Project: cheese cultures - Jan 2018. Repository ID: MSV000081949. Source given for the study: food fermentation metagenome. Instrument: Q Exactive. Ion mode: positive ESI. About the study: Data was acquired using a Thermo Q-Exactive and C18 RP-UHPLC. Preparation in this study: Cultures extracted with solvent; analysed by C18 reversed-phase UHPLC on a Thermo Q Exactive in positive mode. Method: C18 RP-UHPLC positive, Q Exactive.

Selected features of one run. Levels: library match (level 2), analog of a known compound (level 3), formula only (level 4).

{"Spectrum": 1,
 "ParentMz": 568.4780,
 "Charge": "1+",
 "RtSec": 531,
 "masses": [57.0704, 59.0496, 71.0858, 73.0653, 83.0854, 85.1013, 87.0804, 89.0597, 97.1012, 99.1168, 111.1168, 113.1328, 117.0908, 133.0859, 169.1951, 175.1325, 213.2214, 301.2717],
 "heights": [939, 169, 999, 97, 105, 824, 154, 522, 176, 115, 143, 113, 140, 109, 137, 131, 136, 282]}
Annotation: C30H66NO8+; most likely C30H62O8 as [M+NH4]+. No structure assigned.
Peaks: 57.0704: C4H9+; 59.0496: C3H7O+; 71.0858: C5H11+; 73.0653: C4H9O+; 83.0854: C6H11+; 85.1013: C6H13+; 87.0804: C5H11O+; 97.1012: C7H13+; 99.1168: C7H15+; 111.1168: C8H15+; 113.1328: C8H17+; 117.0908: C6H13O2+; 169.1951: C12H25+; 175.1325: C9H19O3+; 213.2214: C14H29O+

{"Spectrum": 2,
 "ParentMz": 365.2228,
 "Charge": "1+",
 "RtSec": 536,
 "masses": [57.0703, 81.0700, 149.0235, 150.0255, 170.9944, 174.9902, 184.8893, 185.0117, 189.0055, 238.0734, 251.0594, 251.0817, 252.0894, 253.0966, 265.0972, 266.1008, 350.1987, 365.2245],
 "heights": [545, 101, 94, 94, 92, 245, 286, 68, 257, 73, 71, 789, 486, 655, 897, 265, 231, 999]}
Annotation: C23H29N2O2+; most likely C23H28N2O2 as [M+H]+. No structure assigned.
Ranked candidates for C23H28N2O2 [M+H]+: 47% 1-(methylamino)-4-(octylamino)anthracene-9,10-dione, CCCCCCCCNc1ccc(NC)c2c1C(=O)c1ccccc1C2=O; 18% 1-(2-ethylhexylamino)-4-(methylamino)anthracene-9,10-dione, CCCCC(CC)CNc1ccc(NC)c2c1C(=O)c1ccccc1C2=O; 35% not listed
Peaks: 57.0703: C4H9+; 81.0700: C6H9+; 251.0817: C15H11N2O2+; 252.0894: C15H12N2O2+•; 253.0966: C15H13N2O2+; 265.0972: C16H13N2O2+; 350.1987: C22H26N2O2+•; 365.2245: precursor

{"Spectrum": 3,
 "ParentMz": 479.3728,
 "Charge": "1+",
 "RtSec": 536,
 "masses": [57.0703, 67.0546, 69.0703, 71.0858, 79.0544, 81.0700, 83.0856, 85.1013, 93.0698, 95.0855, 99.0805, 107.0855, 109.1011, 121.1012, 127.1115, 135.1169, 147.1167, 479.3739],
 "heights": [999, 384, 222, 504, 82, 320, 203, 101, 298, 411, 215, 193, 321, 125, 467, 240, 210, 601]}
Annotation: The ion is C29H51O5+. Likely class: Glycerolipids.
Peaks: 57.0703: C4H9+; 67.0546: C5H7+; 69.0703: C5H9+; 71.0858: C5H11+; 79.0544: C6H7+; 81.0700: C6H9+; 83.0856: C6H11+; 85.1013: C6H13+; 93.0698: C7H9+; 95.0855: C7H11+; 99.0805: C6H11O+; 107.0855: C8H11+; 109.1011: C8H13+; 121.1012: C9H13+; 127.1115: C8H15O+; 135.1169: C10H15+; 147.1167: C11H15+; 479.3739: precursor

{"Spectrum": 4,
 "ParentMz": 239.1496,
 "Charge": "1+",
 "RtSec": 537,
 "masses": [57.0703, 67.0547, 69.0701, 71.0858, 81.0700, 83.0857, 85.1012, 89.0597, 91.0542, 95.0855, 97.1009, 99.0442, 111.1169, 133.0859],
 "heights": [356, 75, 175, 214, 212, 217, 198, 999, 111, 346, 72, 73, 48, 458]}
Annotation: The ion is C10H23O6+.
Ranked candidates for C10H22O6 [M+H]+: 30% pentaethylene glycol, OCCOCCOCCOCCOCCO; 70% not listed
Peaks: 57.0703: C4H9+; 67.0547: C5H7+; 69.0701: C5H9+; 71.0858: C5H11+; 81.0700: C6H9+; 83.0857: C6H11+; 85.1012: C6H13+; 89.0597: C4H9O2+; 91.0542: C7H7+; 95.0855: C7H11+; 97.1009: C7H13+; 99.0442: C5H7O2+; 111.1169: C8H15+; 133.0859: C6H13O3+

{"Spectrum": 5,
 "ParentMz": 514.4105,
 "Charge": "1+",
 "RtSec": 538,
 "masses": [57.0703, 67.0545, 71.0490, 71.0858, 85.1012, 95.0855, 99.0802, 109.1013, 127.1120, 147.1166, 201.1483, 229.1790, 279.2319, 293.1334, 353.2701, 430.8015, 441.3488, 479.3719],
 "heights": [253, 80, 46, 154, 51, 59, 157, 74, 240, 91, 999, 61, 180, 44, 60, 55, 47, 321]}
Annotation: Best ion formula, uncertain: C29H56NO6+.
Peaks: 57.0703: C4H9+; 67.0545: C5H7+; 71.0490: C4H7O+; 71.0858: C5H11+; 85.1012: C6H13+; 95.0855: C7H11+; 99.0802: C6H11O+; 109.1013: C8H13+; 127.1120: C8H15O+; 147.1166: C11H15+; 201.1483: C11H21O3+; 229.1790: C13H25O3+; 279.2319: C18H31O2+; 479.3719: C29H51O5+ loss of H2O + NH3

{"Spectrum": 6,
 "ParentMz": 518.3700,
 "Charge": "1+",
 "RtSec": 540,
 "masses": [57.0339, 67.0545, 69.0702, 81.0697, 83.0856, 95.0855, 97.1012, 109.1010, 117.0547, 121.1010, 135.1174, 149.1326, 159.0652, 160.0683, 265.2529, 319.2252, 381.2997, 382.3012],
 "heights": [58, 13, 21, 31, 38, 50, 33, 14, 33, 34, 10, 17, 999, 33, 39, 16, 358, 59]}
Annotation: C27H52NO8+; most likely C27H48O8 as [M+NH4]+. No structure assigned.
Ranked candidates for C27H48O8 [M+NH4]+: 45% 2,3-diacetyloxypropyl 12-acetyloxyoctadecanoate, CCCCCCC(CCCCCCCCCCC(=O)OCC(COC(C)=O)OC(C)=O)OC(C)=O; 7% 1,3-diacetyloxypropan-2-yl 12-acetyloxyoctadecanoate, CCCCCCC(CCCCCCCCCCC(=O)OC(COC(C)=O)COC(C)=O)OC(C)=O; 6% CCCCCCCC(CCCCCCCCCC(=O)OCC(COC(C)=O)OC(C)=O)OC(C)=O; 4% 2,3-diacetyloxypropyl 9-acetyloxyoctadecanoate, CCCCCCCCCC(CCCCCCCC(=O)OCC(COC(C)=O)OC(C)=O)OC(C)=O; 3% 1,3-diacetyloxypropan-2-yl 10-acetyloxyoctadecanoate, CCCCCCCCC(CCCCCCCCC(=O)OC(COC(C)=O)COC(C)=O)OC(C)=O; 35% not listed
Peaks: 57.0339: C3H5O+; 95.0855: C7H11+; 159.0652: C7H11O4+; 381.2997: C23H41O4+

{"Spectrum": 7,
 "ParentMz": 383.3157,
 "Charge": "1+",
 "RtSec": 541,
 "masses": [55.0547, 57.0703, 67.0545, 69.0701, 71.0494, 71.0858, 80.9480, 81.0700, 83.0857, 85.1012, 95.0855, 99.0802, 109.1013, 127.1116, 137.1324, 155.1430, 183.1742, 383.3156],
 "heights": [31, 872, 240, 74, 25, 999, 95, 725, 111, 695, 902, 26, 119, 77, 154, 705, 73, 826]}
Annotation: The ion is C23H43O4+. Likely class: Glycerolipids.
Peaks: 57.0703: C4H9+; 67.0545: C5H7+; 69.0701: C5H9+; 71.0858: C5H11+; 81.0700: C6H9+; 83.0857: C6H11+; 85.1012: C6H13+; 95.0855: C7H11+; 109.1013: C8H13+; 127.1116: C8H15O+; 137.1324: C10H17+; 155.1430: C10H19O+; 183.1742: C12H23O+; 383.3156: precursor

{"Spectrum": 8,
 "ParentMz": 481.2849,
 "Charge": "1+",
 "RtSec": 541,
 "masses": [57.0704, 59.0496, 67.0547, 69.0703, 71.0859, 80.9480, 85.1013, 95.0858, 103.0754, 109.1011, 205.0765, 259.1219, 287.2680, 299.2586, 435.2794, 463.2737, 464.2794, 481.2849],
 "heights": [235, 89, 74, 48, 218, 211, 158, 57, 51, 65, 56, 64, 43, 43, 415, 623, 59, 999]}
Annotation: Best ion formula, uncertain: C32H37N2O2+.
Peaks: 57.0704: C4H9+; 59.0496: C3H7O+; 67.0547: C5H7+; 69.0703: C5H9+; 71.0859: C5H11+; 85.1013: C6H13+; 95.0858: C7H11+; 103.0754: C5H11O2+; 109.1011: C8H13+; 205.0765: C14H9N2+; 259.1219: C18H15N2+; 435.2794: C31H35N2+ loss of CH2O2; 463.2737: C32H35N2O+ loss of H2O; 481.2849: precursor

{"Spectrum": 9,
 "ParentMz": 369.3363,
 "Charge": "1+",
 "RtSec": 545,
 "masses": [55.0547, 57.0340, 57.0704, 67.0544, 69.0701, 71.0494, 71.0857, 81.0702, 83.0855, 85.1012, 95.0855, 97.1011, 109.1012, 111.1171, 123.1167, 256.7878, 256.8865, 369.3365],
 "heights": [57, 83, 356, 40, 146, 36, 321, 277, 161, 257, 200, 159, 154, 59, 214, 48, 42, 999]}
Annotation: The ion is C23H45O3+.
Peaks: 55.0547: C4H7+; 57.0340: C3H5O+; 57.0704: C4H9+; 67.0544: C5H7+; 69.0701: C5H9+; 71.0494: C4H7O+; 71.0857: C5H11+; 81.0702: C6H9+; 83.0855: C6H11+; 85.1012: C6H13+; 95.0855: C7H11+; 97.1011: C7H13+; 109.1012: C8H13+; 111.1171: C8H15+; 123.1167: C9H15+; 369.3365: precursor

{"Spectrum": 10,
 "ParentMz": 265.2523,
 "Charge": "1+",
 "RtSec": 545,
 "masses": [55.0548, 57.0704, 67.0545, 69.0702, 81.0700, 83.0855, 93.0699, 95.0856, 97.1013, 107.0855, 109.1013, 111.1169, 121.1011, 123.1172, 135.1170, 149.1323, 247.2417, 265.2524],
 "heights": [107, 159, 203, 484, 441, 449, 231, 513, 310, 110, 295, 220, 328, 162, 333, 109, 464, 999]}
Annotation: C18H34O2, seen as [M+H-H2O]+: FA 18:1.
Peaks: 55.0548: C4H7+; 57.0704: C4H9+; 67.0545: C5H7+; 69.0702: C5H9+; 81.0700: C6H9+; 83.0855: C6H11+; 93.0699: C7H9+; 95.0856: C7H11+; 97.1013: C7H13+; 107.0855: C8H11+; 109.1013: C8H13+; 111.1169: C8H15+; 121.1011: C9H13+; 123.1172: C9H15+; 135.1170: C10H15+; 149.1323: C11H17+; 247.2417: C18H31+ loss of H2O; 265.2524: precursor

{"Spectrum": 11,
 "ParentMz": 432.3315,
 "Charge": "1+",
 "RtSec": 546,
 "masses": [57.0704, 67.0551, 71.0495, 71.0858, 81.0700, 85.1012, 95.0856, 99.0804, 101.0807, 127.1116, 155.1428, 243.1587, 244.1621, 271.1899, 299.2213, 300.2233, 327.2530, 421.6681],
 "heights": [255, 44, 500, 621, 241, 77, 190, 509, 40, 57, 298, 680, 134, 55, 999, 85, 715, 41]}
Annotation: C23H46NO6+; most likely C23H42O6 as [M+NH4]+. No structure assigned.
Peaks: 57.0704: C4H9+; 67.0551: C5H7+; 71.0495: C4H7O+; 71.0858: C5H11+; 81.0700: C6H9+; 85.1012: C6H13+; 95.0856: C7H11+; 99.0804: C6H11O+; 127.1116: C8H15O+; 155.1428: C10H19O+; 243.1587: C13H23O4+; 271.1899: C15H27O4+; 299.2213: C17H31O4+; 327.2530: C19H35O4+

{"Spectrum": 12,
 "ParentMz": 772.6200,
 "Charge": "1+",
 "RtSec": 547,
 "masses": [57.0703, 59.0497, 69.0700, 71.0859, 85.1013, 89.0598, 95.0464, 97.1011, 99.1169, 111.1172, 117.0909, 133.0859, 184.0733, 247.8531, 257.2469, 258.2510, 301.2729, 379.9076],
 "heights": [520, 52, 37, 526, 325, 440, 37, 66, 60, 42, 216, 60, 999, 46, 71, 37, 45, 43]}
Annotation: Level 3: PC O-36:2 | C44H86NO7P | [M+H]+. Only the total of carbons and double bonds is known.
Peaks: 57.0703: C4H9+; 59.0497: C3H7O+; 71.0859: C5H11+; 85.1013: C6H13+; 97.1011: C7H13+; 99.1169: C7H15+; 111.1172: C8H15+; 117.0909: C6H13O2+; 184.0733: C5H15NO4P+; 257.2469: C16H33O2+; 301.2729: C18H37O3+

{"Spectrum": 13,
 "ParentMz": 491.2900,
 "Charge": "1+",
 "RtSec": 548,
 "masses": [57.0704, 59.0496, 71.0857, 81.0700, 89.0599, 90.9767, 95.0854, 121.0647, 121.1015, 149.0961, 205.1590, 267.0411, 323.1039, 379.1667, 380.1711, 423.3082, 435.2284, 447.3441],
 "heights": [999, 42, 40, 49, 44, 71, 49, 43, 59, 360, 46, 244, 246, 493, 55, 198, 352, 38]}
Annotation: C28H44O5P+; most likely C28H43O5P as [M+H]+. No structure assigned.
Peaks: 57.0704: C4H9+; 59.0496: C3H7O+; 81.0700: C6H9+; 95.0854: C7H11+; 121.0647: C8H9O+; 121.1015: C9H13+; 149.0961: C10H13O+; 205.1590: C14H21O+; 267.0411: C12H12O5P+; 323.1039: C16H20O5P+; 379.1667: C20H28O5P+; 435.2284: C24H36O5P+ loss of C4H8

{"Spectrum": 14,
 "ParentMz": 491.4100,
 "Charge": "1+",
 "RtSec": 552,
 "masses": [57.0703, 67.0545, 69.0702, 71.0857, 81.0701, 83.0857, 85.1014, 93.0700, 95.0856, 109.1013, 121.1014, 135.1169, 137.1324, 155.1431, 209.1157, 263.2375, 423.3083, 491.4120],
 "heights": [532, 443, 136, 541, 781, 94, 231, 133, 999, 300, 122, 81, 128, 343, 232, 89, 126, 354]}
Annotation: C31H55O4+; most likely C31H56O5 as [M+H-H2O]+. No structure assigned. Likely class: Glycerolipids.
Peaks: 57.0703: C4H9+; 67.0545: C5H7+; 69.0702: C5H9+; 71.0857: C5H11+; 81.0701: C6H9+; 83.0857: C6H11+; 85.1014: C6H13+; 93.0700: C7H9+; 95.0856: C7H11+; 109.1013: C8H13+; 121.1014: C9H13+; 135.1169: C10H15+; 137.1324: C10H17+; 155.1431: C10H19O+; 263.2375: C18H31O+; 491.4120: precursor

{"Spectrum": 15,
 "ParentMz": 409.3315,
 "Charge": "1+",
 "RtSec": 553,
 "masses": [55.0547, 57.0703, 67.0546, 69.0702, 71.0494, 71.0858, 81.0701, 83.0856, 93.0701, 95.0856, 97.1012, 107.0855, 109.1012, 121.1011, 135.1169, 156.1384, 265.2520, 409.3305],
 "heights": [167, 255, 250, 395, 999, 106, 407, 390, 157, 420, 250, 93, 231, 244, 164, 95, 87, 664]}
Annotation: The ion is C25H45O4+.
Peaks: 55.0547: C4H7+; 57.0703: C4H9+; 67.0546: C5H7+; 69.0702: C5H9+; 71.0494: C4H7O+; 71.0858: C5H11+; 81.0701: C6H9+; 83.0856: C6H11+; 93.0701: C7H9+; 95.0856: C7H11+; 97.1012: C7H13+; 107.0855: C8H11+; 109.1012: C8H13+; 121.1011: C9H13+; 135.1169: C10H15+; 265.2520: C18H33O+; 409.3305: precursor

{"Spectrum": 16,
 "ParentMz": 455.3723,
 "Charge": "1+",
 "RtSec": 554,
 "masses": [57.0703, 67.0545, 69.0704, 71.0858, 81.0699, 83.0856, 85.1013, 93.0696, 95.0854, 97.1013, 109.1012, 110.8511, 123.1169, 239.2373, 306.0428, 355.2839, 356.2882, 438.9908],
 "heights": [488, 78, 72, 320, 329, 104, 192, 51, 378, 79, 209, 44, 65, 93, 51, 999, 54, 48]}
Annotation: Best formula C27H50O5 as [M+H]+; not identified further.
Peaks: 57.0703: C4H9+; 67.0545: C5H7+; 69.0704: C5H9+; 71.0858: C5H11+; 81.0699: C6H9+; 83.0856: C6H11+; 85.1013: C6H13+; 93.0696: C7H9+; 95.0854: C7H11+; 97.1013: C7H13+; 109.1012: C8H13+; 123.1169: C9H15+; 239.2373: C16H31O+; 355.2839: C21H39O4+

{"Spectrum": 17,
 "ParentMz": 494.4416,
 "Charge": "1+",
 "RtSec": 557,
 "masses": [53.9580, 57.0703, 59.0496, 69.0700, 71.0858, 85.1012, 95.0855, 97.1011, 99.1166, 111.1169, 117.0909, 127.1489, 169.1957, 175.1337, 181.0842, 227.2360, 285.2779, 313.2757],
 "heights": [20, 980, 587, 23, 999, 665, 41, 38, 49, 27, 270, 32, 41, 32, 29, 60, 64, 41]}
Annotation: C27H60NO6+; most likely C27H56O6 as [M+NH4]+. No structure assigned. Likely class: Organooxygen compounds.
Ranked candidates for C27H56O6 [M+NH4]+: 19% CCCCCCCCCCCCOCC(C)OCC(C)OCC(C)OCC(C)OCC(C)O (in silico); 12% CCCCCCCCCCCCOC(C)COC(C)COC(C)COC(C)COC(C)CO; 69% not listed
Peaks: 57.0703: C4H9+; 59.0496: C3H7O+; 71.0858: C5H11+; 85.1012: C6H13+; 95.0855: C7H11+; 99.1166: C7H15+; 117.0909: C6H13O2+; 169.1957: C12H25+; 227.2360: C15H31O+

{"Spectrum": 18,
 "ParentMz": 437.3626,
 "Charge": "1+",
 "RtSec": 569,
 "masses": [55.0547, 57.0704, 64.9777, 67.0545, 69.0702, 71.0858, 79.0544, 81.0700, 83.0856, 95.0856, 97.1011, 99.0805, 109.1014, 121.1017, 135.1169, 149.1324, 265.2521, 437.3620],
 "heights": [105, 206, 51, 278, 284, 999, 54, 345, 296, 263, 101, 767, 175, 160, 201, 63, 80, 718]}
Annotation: The ion is C27H49O4+.
Peaks: 55.0547: C4H7+; 57.0704: C4H9+; 67.0545: C5H7+; 69.0702: C5H9+; 71.0858: C5H11+; 79.0544: C6H7+; 81.0700: C6H9+; 83.0856: C6H11+; 95.0856: C7H11+; 97.1011: C7H13+; 99.0805: C6H11O+; 109.1014: C8H13+; 121.1017: C9H13+; 135.1169: C10H15+; 149.1324: C11H17+; 265.2521: C18H33O+; 437.3620: precursor

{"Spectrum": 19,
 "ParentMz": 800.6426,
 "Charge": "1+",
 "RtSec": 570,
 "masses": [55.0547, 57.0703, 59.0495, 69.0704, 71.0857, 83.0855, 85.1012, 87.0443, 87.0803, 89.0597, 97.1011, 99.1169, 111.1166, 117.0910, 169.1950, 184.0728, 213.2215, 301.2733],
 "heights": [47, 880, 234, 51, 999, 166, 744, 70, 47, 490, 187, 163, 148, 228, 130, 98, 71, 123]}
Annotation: C42H90NO12+; most likely C42H86O12 as [M+NH4]+. No structure assigned.
Peaks: 55.0547: C4H7+; 57.0703: C4H9+; 59.0495: C3H7O+; 69.0704: C5H9+; 71.0857: C5H11+; 83.0855: C6H11+; 85.1012: C6H13+; 87.0443: C4H7O2+; 87.0803: C5H11O+; 97.1011: C7H13+; 99.1169: C7H15+; 111.1166: C8H15+; 117.0910: C6H13O2+; 169.1950: C12H25+; 213.2215: C14H29O+; 301.2733: C18H37O3+

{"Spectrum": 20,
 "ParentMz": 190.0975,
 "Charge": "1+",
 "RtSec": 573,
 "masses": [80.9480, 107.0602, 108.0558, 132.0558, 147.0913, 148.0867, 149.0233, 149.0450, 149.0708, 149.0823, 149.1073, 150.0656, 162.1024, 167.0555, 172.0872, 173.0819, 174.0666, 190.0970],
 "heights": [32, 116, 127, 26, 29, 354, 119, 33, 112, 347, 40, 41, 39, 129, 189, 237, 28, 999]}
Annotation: The ion is C10H12N3O+.
Peaks: 107.0602: C6H7N2+ loss of C4H5NO; 108.0558: C5H6N3+ loss of C5H6O; 132.0558: C7H6N3+ loss of C3H6O; 147.0913: C9H11N2+ loss of HNCO; 148.0867: C8H10N3+ loss of C2H2O; 149.0708: C8H9N2O+ loss of C2H3N; 150.0656: C7H8N3O+ loss of C3H4; 162.1024: C9H12N3+ loss of CO; 172.0872: C10H10N3+ loss of H2O; 174.0666: C9H8N3O+ loss of CH4; 190.0970: precursor

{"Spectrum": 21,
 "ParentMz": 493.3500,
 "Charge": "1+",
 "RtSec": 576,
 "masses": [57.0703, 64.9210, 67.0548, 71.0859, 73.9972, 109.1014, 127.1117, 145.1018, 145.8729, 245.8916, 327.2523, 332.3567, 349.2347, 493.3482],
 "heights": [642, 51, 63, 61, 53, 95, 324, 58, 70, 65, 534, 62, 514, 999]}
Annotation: Best ion formula, uncertain: C27H50NaO6+.
Peaks: 57.0703: C4H9+; 67.0548: C5H7+; 71.0859: C5H11+; 109.1014: C8H13+; 127.1117: C8H15O+; 145.1018: C11H13+; 327.2523: C19H35O4+; 349.2347: C19H34NaO4+; 493.3482: precursor

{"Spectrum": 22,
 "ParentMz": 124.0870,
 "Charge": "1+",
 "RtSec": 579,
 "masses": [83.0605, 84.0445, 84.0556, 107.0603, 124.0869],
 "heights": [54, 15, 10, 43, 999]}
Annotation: The ion is C6H10N3+.
Peaks: 83.0605: C4H7N2+ loss of C2H3N; 84.0556: C3H6N3+ loss of C3H4; 107.0603: C6H7N2+ loss of NH3; 124.0869: precursor

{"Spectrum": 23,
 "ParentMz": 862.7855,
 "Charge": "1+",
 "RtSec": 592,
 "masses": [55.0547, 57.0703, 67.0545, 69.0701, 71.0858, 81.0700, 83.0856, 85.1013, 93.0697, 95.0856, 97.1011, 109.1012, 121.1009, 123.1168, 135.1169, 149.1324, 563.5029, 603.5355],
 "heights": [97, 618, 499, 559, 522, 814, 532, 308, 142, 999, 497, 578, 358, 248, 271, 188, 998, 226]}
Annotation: triacylglycerol; TG 51:2; C54H100O6; [M+NH4]+. Only the total of carbons and double bonds is known.
Peaks: 55.0547: C4H7+; 57.0703: C4H9+; 67.0545: C5H7+; 69.0701: C5H9+; 71.0858: C5H11+; 81.0700: C6H9+; 83.0856: C6H11+; 85.1013: C6H13+; 93.0697: C7H9+; 95.0856: C7H11+; 97.1011: C7H13+; 109.1012: C8H13+; 121.1009: C9H13+; 123.1168: C9H15+; 135.1169: C10H15+; 149.1324: C11H17+; 563.5029: C36H67O4+; 603.5355: C39H71O4+

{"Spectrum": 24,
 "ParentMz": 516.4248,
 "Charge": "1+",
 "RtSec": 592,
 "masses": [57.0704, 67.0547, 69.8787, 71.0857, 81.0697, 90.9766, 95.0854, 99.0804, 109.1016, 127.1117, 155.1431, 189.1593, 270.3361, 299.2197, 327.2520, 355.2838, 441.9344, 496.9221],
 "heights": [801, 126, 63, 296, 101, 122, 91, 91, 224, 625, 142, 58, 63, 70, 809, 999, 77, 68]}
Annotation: C29H58NO6+; most likely C29H54O6 as [M+NH4]+. No structure assigned. Likely class: Glycerolipids.
Peaks: 57.0704: C4H9+; 67.0547: C5H7+; 71.0857: C5H11+; 81.0697: C6H9+; 95.0854: C7H11+; 99.0804: C6H11O+; 109.1016: C8H13+; 127.1117: C8H15O+; 155.1431: C10H19O+; 327.2520: C19H35O4+; 355.2838: C21H39O4+

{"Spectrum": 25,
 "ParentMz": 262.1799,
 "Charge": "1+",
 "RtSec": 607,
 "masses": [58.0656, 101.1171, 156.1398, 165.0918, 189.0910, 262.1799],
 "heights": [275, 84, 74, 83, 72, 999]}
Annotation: The ion is C16H24NO2+.
Ranked candidates for C16H25NO3 [M+H-H2O]+: 30% Axomadol, COc1cccc(C2(O)CC(O)CCC2CN(C)C)c1; 70% not listed
Peaks: 58.0656: C3H8N+; 165.0918: C10H13O2+ loss of C6H11N; 189.0910: C12H13O2+ loss of C4H11N; 262.1799: precursor

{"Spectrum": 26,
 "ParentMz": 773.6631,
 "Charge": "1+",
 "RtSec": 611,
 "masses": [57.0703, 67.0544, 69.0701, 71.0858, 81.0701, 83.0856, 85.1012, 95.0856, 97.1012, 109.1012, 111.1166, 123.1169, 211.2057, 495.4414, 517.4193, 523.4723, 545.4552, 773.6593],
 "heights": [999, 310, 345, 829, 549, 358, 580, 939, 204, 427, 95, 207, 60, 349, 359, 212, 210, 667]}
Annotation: Best ion formula, uncertain: C47H90NaO6+.
Peaks: 57.0703: C4H9+; 67.0544: C5H7+; 69.0701: C5H9+; 71.0858: C5H11+; 81.0701: C6H9+; 83.0856: C6H11+; 85.1012: C6H13+; 95.0856: C7H11+; 97.1012: C7H13+; 109.1012: C8H13+; 111.1166: C8H15+; 123.1169: C9H15+; 211.2057: C14H27O+; 495.4414: C31H59O4+; 523.4723: C33H63O4+; 545.4552: C33H62NaO4+; 773.6593: precursor

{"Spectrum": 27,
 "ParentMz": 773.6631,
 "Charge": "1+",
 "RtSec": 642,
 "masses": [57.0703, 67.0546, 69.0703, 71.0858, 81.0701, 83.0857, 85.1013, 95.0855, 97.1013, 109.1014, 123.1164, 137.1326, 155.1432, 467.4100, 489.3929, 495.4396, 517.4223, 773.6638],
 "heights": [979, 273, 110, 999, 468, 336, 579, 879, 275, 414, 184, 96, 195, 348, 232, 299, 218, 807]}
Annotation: Best ion formula, uncertain: C47H90NaO6+.
Peaks: 57.0703: C4H9+; 67.0546: C5H7+; 69.0703: C5H9+; 71.0858: C5H11+; 81.0701: C6H9+; 83.0857: C6H11+; 85.1013: C6H13+; 95.0855: C7H11+; 97.1013: C7H13+; 109.1014: C8H13+; 123.1164: C9H15+; 137.1326: C10H17+; 155.1432: C10H19O+; 467.4100: C29H55O4+; 489.3929: C29H54NaO4+; 517.4223: C31H58NaO4+; 773.6638: precursor

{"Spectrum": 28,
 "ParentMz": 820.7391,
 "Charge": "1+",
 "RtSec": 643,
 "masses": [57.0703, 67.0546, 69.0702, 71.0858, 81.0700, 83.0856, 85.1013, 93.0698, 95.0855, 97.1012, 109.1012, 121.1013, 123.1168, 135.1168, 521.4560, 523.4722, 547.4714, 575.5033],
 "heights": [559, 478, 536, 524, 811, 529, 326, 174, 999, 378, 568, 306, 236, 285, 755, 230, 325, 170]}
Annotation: Level 3: TG 48:2 | C51H94O6 | [M+NH4]+.
Peaks: 57.0703: C4H9+; 67.0546: C5H7+; 69.0702: C5H9+; 71.0858: C5H11+; 81.0700: C6H9+; 83.0856: C6H11+; 85.1013: C6H13+; 93.0698: C7H9+; 95.0855: C7H11+; 97.1012: C7H13+; 109.1012: C8H13+; 121.1013: C9H13+; 123.1168: C9H15+; 135.1168: C10H15+; 521.4560: C33H61O4+; 523.4722: C33H63O4+; 547.4714: C35H63O4+; 575.5033: C37H67O4+

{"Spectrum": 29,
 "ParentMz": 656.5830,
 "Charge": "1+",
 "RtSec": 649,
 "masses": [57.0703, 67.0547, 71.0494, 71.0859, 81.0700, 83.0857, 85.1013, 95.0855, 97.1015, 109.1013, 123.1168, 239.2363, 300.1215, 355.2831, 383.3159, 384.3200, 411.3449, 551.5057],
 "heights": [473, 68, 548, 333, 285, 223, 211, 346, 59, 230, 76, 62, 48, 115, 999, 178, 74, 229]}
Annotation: The ion is C39H78NO6+.
Peaks: 57.0703: C4H9+; 67.0547: C5H7+; 71.0494: C4H7O+; 71.0859: C5H11+; 81.0700: C6H9+; 83.0857: C6H11+; 85.1013: C6H13+; 95.0855: C7H11+; 97.1015: C7H13+; 109.1013: C8H13+; 123.1168: C9H15+; 239.2363: C16H31O+; 355.2831: C21H39O4+; 383.3159: C23H43O4+; 551.5057: C38H65NO+•
